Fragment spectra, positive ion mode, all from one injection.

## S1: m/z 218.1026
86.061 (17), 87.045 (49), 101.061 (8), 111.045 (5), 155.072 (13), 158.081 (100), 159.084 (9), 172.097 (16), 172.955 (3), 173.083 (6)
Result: Ion C9H16NO5+, likely [M+H]+ of C9H15NO5; structure open. Class: Carboxylic acids and derivatives. RT 3.7 min.
Assigned peaks: 172.097 C8H14NO3+ (loss of CH2O2) | 158.081 C7H12NO3+ (loss of C2H4O2) | 87.045 C4H7O2+ | 86.061 C4H8NO+
Ranked candidates for C9H15NO5 [M+H]+: 0.11 2-[2-acetyloxyethyl(formyl)amino]ethyl acetate, CC(=O)OCCN(C=O)CCOC(C)=O | 0.89 something else

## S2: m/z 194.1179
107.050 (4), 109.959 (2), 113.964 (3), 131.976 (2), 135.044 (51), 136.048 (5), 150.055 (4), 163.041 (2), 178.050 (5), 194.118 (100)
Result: Composition C11H16NO2+; not identified further. RT 3.5 min.
Assigned peaks: 194.118 C11H16NO2+ precursor | 150.055 C8H8NO2+ (loss of C3H8) | 135.044 C8H7O2+ (loss of C3H9N) | 107.050 C7H7O+ (loss of C4H9NO)

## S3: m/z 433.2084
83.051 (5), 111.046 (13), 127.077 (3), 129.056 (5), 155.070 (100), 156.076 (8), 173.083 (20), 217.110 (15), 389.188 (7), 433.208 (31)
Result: No confident match or formula. RT 3.6 min.

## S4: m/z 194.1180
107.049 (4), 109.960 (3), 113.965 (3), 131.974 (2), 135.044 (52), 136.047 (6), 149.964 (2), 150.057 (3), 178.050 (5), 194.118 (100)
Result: Composition C11H16NO2+; not identified further. RT 3.6 min.
Assigned peaks: 194.118 C11H16NO2+ precursor | 135.044 C8H7O2+ (loss of C3H9N) | 107.049 C7H7O+ (loss of C4H9NO)

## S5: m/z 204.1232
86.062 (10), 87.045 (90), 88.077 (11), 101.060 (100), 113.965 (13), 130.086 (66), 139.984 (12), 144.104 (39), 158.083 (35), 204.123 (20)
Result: Composition C9H18NO4+; not identified further. Class: Carboxylic acids and derivatives. RT 3.5 min.
Assigned peaks: 204.123 C9H18NO4+ precursor | 130.086 C6H12NO2+ (loss of C3H6O2) | 101.060 C5H9O2+ | 87.045 C4H7O2+

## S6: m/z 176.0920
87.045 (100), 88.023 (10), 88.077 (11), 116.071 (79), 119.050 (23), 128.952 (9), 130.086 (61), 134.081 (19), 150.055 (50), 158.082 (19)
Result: Ion C7H14NO4+, likely [M+H]+ of C7H13NO4; structure open. Class: Carboxylic acids and derivatives. RT 3.6 min.
Assigned peaks: 158.082 C7H12NO3+ (loss of H2O) | 134.081 C5H12NO3+ (loss of C2H2O) | 130.086 C6H12NO2+ (loss of CH2O2) | 116.071 C5H10NO2+ (loss of C2H4O2) | 87.045 C4H7O2+ (loss of C3H7NO2)

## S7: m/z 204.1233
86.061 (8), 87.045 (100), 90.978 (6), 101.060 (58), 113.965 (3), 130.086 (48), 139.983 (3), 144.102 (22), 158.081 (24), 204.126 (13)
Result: Composition C9H18NO4+; not identified further. Class: Carboxylic acids and derivatives. RT 3.7 min.
Assigned peaks: 204.126 C9H18NO4+ precursor | 158.081 C7H12NO3+ (loss of C2H6O) | 144.102 C7H14NO2+ (loss of C2H4O2) | 130.086 C6H12NO2+ (loss of C3H6O2) | 101.060 C5H9O2+ | 87.045 C4H7O2+

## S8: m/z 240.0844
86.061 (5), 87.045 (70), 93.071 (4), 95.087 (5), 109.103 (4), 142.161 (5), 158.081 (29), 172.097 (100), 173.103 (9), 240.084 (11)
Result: Ion C9H15NNaO5+, likely [M+Na]+ of C9H15NO5; structure open. Class: Carboxylic acids and derivatives. Another ion of the same compound would help confirm this. RT 3.9 min.
Assigned peaks: 240.084 C9H15NNaO5+ precursor | 172.097 C8H14NO3+ (loss of CHNaO2) | 158.081 C7H12NO3+ (loss of C2H3NaO2) | 87.045 C4H7O2+

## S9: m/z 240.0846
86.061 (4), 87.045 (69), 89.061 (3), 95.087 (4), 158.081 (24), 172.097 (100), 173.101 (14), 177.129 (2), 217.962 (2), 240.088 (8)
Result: Ion C9H15NNaO5+, likely [M+Na]+ of C9H15NO5; structure open. Class: Carboxylic acids and derivatives. Another ion of the same compound would help confirm this. RT 3.5 min.
Assigned peaks: 172.097 C8H14NO3+ (loss of CHNaO2) | 158.081 C7H12NO3+ (loss of C2H3NaO2) | 95.087 C7H11+ | 87.045 C4H7O2+

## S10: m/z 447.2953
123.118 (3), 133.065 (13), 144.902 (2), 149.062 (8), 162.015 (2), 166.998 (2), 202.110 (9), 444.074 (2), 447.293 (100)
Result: Unknown. RT 3.6 min.

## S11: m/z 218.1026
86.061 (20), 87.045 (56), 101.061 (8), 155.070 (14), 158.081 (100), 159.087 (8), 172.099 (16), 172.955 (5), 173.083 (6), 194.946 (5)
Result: Ion C9H16NO5+, likely [M+H]+ of C9H15NO5; structure open. Class: Carboxylic acids and derivatives. RT 3.4 min.
Assigned peaks: 158.081 C7H12NO3+ (loss of C2H4O2) | 155.070 C8H11O3+ (loss of CH5NO2) | 87.045 C4H7O2+ | 86.061 C4H8NO+
Ranked candidates for C9H15NO5 [M+H]+: 0.11 2-[2-acetyloxyethyl(formyl)amino]ethyl acetate, CC(=O)OCCN(C=O)CCOC(C)=O | 0.89 something else

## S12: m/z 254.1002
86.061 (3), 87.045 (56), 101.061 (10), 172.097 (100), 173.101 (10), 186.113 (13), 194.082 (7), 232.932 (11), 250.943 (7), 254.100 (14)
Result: Ion C10H17NNaO5+, likely [M+Na]+ of C10H17NO5; structure open. Class: Carboxylic acids and derivatives. Another ion of the same compound would help confirm this. RT 3.7 min.
Assigned peaks: 254.100 C10H17NNaO5+ precursor | 194.082 C10H12NO3+ (loss of H5NaO2) | 186.113 C9H16NO3+ (loss of CHNaO2) | 172.097 C8H14NO3+ (loss of C2H3NaO2) | 87.045 C4H7O2+

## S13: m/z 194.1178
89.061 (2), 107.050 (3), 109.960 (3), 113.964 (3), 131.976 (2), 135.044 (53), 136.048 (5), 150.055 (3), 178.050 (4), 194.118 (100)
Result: Composition C11H16NO2+; not identified further. RT 3.7 min.
Assigned peaks: 194.118 C11H16NO2+ precursor | 150.055 C8H8NO2+ (loss of C3H8) | 135.044 C8H7O2+ (loss of C3H9N) | 107.050 C7H7O+ (loss of C4H9NO)

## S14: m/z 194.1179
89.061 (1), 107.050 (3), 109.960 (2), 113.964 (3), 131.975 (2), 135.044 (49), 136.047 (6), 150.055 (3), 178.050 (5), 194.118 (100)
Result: Composition C11H16NO2+; not identified further. RT 3.9 min.
Assigned peaks: 194.118 C11H16NO2+ precursor | 150.055 C8H8NO2+ (loss of C3H8) | 135.044 C8H7O2+ (loss of C3H9N) | 107.050 C7H7O+ (loss of C4H9NO)

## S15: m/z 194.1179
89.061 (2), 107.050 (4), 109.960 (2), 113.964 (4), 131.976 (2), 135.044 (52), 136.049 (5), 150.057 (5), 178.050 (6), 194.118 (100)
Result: Composition C11H16NO2+; not identified further. RT 3.8 min.
Assigned peaks: 194.118 C11H16NO2+ precursor | 135.044 C8H7O2+ (loss of C3H9N) | 107.050 C7H7O+ (loss of C4H9NO)

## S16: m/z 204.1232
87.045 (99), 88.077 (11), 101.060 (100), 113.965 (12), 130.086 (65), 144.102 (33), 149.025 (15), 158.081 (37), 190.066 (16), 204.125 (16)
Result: Composition C9H18NO4+; not identified further. Class: Carboxylic acids and derivatives. RT 4.0 min.
Assigned peaks: 204.125 C9H18NO4+ precursor | 158.081 C7H12NO3+ (loss of C2H6O) | 144.102 C7H14NO2+ (loss of C2H4O2) | 130.086 C6H12NO2+ (loss of C3H6O2) | 101.060 C5H9O2+ | 87.045 C4H7O2+

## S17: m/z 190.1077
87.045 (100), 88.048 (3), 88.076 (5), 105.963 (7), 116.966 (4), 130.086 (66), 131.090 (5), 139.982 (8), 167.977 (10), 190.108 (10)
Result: Composition C8H16NO4+; not identified further. Class: Carboxylic acids and derivatives. RT 3.5 min.
Assigned peaks: 190.108 C8H16NO4+ precursor | 130.086 C6H12NO2+ (loss of C2H4O2) | 88.076 C4H10NO+ | 87.045 C4H7O2+

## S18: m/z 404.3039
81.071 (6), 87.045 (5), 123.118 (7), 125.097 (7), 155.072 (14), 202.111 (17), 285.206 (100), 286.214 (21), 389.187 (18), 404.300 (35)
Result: Unknown. RT 3.8 min.

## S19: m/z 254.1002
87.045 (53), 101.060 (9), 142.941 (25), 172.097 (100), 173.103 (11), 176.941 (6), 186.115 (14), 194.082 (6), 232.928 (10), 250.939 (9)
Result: Ion C10H17NNaO5+, likely [M+Na]+ of C10H17NO5; structure open. Class: Carboxylic acids and derivatives. Another ion of the same compound would help confirm this. RT 3.4 min.
Assigned peaks: 194.082 C10H12NO3+ (loss of H5NaO2) | 172.097 C8H14NO3+ (loss of C2H3NaO2) | 101.060 C5H9O2+ | 87.045 C4H7O2+

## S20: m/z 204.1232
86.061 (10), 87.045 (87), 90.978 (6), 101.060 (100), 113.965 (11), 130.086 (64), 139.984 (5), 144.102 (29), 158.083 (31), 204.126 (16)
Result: Composition C9H18NO4+; not identified further. Class: Carboxylic acids and derivatives. RT 3.8 min.
Assigned peaks: 204.126 C9H18NO4+ precursor | 144.102 C7H14NO2+ (loss of C2H4O2) | 130.086 C6H12NO2+ (loss of C3H6O2) | 101.060 C5H9O2+ | 87.045 C4H7O2+ | 86.061 C4H8NO+

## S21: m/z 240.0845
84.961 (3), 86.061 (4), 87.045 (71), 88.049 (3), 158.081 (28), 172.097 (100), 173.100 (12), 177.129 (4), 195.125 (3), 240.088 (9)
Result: Ion C9H15NNaO5+, likely [M+Na]+ of C9H15NO5; structure open. Class: Carboxylic acids and derivatives. Another ion of the same compound would help confirm this. RT 3.6 min.
Assigned peaks: 240.088 C9H15NNaO5+ precursor | 172.097 C8H14NO3+ (loss of CHNaO2) | 158.081 C7H12NO3+ (loss of C2H3NaO2) | 87.045 C4H7O2+ | 86.061 C4H8NO+

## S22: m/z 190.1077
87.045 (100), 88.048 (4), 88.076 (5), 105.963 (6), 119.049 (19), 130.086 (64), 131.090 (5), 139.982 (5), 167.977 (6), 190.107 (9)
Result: Composition C8H16NO4+; not identified further. Class: Carboxylic acids and derivatives. RT 3.9 min.
Assigned peaks: 190.107 C8H16NO4+ precursor | 130.086 C6H12NO2+ (loss of C2H4O2) | 119.049 C8H7O+ (loss of H9NO3) | 88.076 C4H10NO+ | 87.045 C4H7O2+

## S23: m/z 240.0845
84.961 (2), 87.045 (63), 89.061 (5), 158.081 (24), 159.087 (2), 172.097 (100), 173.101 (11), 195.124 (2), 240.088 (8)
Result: Ion C9H15NNaO5+, likely [M+Na]+ of C9H15NO5; structure open. Class: Carboxylic acids and derivatives. Another ion of the same compound would help confirm this. RT 3.5 min.
Assigned peaks: 172.097 C8H14NO3+ (loss of CHNaO2) | 158.081 C7H12NO3+ (loss of C2H3NaO2) | 87.045 C4H7O2+

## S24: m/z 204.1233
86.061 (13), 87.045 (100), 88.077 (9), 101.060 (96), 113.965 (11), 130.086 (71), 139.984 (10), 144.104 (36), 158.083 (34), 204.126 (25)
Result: Composition C9H18NO4+; not identified further. Class: Carboxylic acids and derivatives. RT 3.9 min.
Assigned peaks: 204.126 C9H18NO4+ precursor | 130.086 C6H12NO2+ (loss of C3H6O2) | 101.060 C5H9O2+ | 88.077 C4H10NO+ | 87.045 C4H7O2+

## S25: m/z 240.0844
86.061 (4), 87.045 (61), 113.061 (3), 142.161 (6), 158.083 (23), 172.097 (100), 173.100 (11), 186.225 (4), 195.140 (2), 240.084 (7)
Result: Ion C9H15NNaO5+, likely [M+Na]+ of C9H15NO5; structure open. Class: Carboxylic acids and derivatives. Another ion of the same compound would help confirm this. RT 4.0 min.
Assigned peaks: 240.084 C9H15NNaO5+ precursor | 172.097 C8H14NO3+ (loss of CHNaO2) | 87.045 C4H7O2+ | 86.061 C4H8NO+

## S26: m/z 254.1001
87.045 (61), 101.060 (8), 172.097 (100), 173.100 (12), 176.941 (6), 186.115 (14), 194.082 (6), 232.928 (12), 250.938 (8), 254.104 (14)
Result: Ion C10H17NNaO5+, likely [M+Na]+ of C10H17NO5; structure open. Class: Carboxylic acids and derivatives. Another ion of the same compound would help confirm this. RT 3.5 min.
Assigned peaks: 194.082 C10H12NO3+ (loss of H5NaO2) | 172.097 C8H14NO3+ (loss of C2H3NaO2) | 101.060 C5H9O2+ | 87.045 C4H7O2+

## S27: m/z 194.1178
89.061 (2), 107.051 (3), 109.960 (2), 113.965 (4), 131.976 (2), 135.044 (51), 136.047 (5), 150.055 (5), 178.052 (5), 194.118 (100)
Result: Composition C11H16NO2+; not identified further. RT 4.0 min.
Assigned peaks: 194.118 C11H16NO2+ precursor | 150.055 C8H8NO2+ (loss of C3H8) | 135.044 C8H7O2+ (loss of C3H9N)

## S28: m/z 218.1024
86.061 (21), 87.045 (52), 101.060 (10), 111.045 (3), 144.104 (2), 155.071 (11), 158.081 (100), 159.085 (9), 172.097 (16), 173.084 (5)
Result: Ion C9H16NO5+, likely [M+H]+ of C9H15NO5; structure open. Class: Carboxylic acids and derivatives. RT 3.9 min.
Assigned peaks: 172.097 C8H14NO3+ (loss of CH2O2) | 158.081 C7H12NO3+ (loss of C2H4O2) | 155.071 C8H11O3+ (loss of CH5NO2) | 101.060 C5H9O2+ | 87.045 C4H7O2+ | 86.061 C4H8NO+
Ranked candidates for C9H15NO5 [M+H]+: 0.11 2-[2-acetyloxyethyl(formyl)amino]ethyl acetate, CC(=O)OCCN(C=O)CCOC(C)=O | 0.89 something else

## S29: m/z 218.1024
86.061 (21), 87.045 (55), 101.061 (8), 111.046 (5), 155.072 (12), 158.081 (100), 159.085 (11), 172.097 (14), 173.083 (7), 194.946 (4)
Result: Ion C9H16NO5+, likely [M+H]+ of C9H15NO5; structure open. Class: Carboxylic acids and derivatives. RT 3.5 min.
Assigned peaks: 172.097 C8H14NO3+ (loss of CH2O2) | 158.081 C7H12NO3+ (loss of C2H4O2) | 87.045 C4H7O2+ | 86.061 C4H8NO+
Ranked candidates for C9H15NO5 [M+H]+: 0.11 2-[2-acetyloxyethyl(formyl)amino]ethyl acetate, CC(=O)OCCN(C=O)CCOC(C)=O | 0.89 something else

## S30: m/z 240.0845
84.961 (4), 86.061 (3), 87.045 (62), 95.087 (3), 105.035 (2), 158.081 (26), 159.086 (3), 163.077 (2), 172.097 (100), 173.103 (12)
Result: Ion C9H15NNaO5+, likely [M+Na]+ of C9H15NO5; structure open. Class: Carboxylic acids and derivatives. Another ion of the same compound would help confirm this. RT 3.7 min.
Assigned peaks: 172.097 C8H14NO3+ (loss of CHNaO2) | 158.081 C7H12NO3+ (loss of C2H3NaO2) | 87.045 C4H7O2+

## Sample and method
MS platform: Q-Exactive
Run details: method: Q-Exactive LC-MS/MS; run type: blank
Title: 3D-Maize I
Accession: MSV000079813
